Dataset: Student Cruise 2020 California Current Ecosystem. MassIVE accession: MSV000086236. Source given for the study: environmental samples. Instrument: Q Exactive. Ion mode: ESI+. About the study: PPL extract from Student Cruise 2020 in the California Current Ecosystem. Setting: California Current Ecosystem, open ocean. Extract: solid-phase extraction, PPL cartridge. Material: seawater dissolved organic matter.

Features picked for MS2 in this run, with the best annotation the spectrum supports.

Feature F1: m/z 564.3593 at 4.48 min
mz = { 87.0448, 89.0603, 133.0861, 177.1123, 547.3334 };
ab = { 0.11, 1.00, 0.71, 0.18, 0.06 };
assignment = ["C4H7O2+", "C4H9O2+", "", "C8H17O4+", "C24H51O13+ (NH3 lost)"]
Result: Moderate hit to dodecaethylene glycol, OCCOCCOCCOCCOCCOCCOCCOCCOCCOCCOCCOCCO; C24H50O13 as [M+NH4]+. The formula is firmer than the structure.

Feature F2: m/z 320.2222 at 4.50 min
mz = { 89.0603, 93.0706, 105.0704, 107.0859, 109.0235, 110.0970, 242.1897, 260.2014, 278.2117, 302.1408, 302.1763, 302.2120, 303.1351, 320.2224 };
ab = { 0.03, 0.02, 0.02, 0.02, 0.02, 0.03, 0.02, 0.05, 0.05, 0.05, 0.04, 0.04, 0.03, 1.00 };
assignment = ["", "C7H9+", "C8H9+", "C8H11+", "", "C7H12N+", "", "C17H26NO+ (C2H4O2 lost)", "C17H28NO2+ (C2H2O lost)", "", "", "C19H28NO2+ (H2O lost)", "", "C19H30NO3+ (precursor)"]
Result: Composition C19H30NO3+; not identified further. (p = 1.00)

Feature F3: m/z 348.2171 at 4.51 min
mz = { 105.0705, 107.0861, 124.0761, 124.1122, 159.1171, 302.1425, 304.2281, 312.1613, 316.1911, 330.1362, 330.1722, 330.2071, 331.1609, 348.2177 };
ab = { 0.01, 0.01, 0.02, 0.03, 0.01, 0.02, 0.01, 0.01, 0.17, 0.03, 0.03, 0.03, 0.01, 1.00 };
assignment = ["C8H9+", "C8H11+", "C7H10NO+", "C8H14N+", "C12H15+", "", "C19H30NO2+ (CO2 lost)", "", "C19H26NO3+ (CH4O lost)", "", "", "C20H28NO3+ (H2O lost)", "", "C20H30NO4+ (precursor)"]
Result: C20H30NO4+; most likely C20H29NO4 as [M+H]+. No structure assigned. (p = 0.72)

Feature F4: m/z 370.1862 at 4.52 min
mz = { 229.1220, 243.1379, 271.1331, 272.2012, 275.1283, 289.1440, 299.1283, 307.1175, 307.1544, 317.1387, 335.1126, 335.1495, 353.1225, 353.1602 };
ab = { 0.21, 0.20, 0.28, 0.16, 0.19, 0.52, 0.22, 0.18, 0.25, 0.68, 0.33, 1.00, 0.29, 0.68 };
assignment = ["", "C16H19O2+", "C17H19O3+ (CH9NO4 lost)", "", "C16H19O4+ (C2H9NO3 lost)", "C17H21O4+ (CH7NO3 lost)", "C18H19O4+ (H9NO3 lost)", "", "C17H23O5+ (CH5NO2 lost)", "C18H21O5+ (2 H2O + NH3 lost)", "", "C18H23O6+ (H2O + NH3 lost)", "", "C18H25O7+ (NH3 lost)"]
Result: C18H28NO7+; most likely C18H24O7 as [M+NH4]+. No structure assigned. (p = 0.98)

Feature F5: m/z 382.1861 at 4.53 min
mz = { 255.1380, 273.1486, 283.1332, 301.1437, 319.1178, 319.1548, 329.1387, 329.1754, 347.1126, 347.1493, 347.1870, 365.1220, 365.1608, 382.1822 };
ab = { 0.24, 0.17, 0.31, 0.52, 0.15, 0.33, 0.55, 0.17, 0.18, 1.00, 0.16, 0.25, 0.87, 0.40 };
assignment = ["C17H19O2+", "C17H21O3+", "C18H19O3+ (CH9NO4 lost)", "C18H21O4+ (CH7NO3 lost)", "C17H19O6+ (C2H9NO lost)", "C18H23O5+ (CH5NO2 lost)", "C19H21O5+ (2 H2O + NH3 lost)", "", "", "C19H23O6+ (H2O + NH3 lost)", "", "", "C19H25O7+ (NH3 lost)", ""]
Result: Composition C19H28NO7+; not identified further. (p = 1.00)

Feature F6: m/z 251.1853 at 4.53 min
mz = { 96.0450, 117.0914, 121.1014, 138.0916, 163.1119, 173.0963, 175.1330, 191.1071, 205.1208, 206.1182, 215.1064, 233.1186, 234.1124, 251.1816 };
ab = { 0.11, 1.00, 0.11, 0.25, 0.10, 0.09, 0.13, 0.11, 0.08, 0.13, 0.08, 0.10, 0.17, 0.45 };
assignment = ["", "C6H13O2+", "", "", "C11H15O+ (CH12O4 lost)", "", "C9H19O3+ (C3H8O2 lost)", "", "", "", "", "", "", ""]
Result: C12H27O5+; most likely C12H26O5 as [M+H]+. No structure assigned. (p = 0.95)

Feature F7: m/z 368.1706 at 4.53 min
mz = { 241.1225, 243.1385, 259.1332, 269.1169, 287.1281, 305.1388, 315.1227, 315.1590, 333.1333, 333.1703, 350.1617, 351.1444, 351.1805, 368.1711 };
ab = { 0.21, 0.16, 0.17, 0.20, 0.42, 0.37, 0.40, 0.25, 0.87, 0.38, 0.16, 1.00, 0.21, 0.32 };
assignment = ["C16H17O2+", "C16H19O2+", "C16H19O3+", "", "C17H19O4+ (CH7NO3 lost)", "C17H21O5+ (CH5NO2 lost)", "C18H19O5+ (2 H2O + NH3 lost)", "", "C18H21O6+ (H2O + NH3 lost)", "", "C18H24NO6+ (H2O lost)", "C18H23O7+ (NH3 lost)", "", "C18H26NO7+ (precursor)"]
Result: Composition C18H26NO7+; not identified further. (p = 1.00)

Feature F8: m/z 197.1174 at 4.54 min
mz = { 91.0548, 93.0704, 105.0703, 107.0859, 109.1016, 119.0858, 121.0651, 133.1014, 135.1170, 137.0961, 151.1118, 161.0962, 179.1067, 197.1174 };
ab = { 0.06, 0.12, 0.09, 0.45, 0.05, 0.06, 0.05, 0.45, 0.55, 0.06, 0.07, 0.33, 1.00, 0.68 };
assignment = ["C7H7+", "C7H9+", "C8H9+ (C3H8O3 lost)", "C8H11+ (C3H6O3 lost)", "C8H13+ (C3H4O3 lost)", "C9H11+ (C2H6O3 lost)", "C8H9O+ (C3H8O2 lost)", "", "C10H15+ (CH2O3 lost)", "C9H13O+ (C2H4O2 lost)", "C10H15O+ (CH2O2 lost)", "C11H13O+ (2 H2O lost)", "C11H15O2+ (H2O lost)", "C11H17O3+ (precursor)"]
Result: [M+H]+, C11H16O3, CC1(C)CC(O)CC2(C)OC(=O)C=C12, Loliolide [level 2]
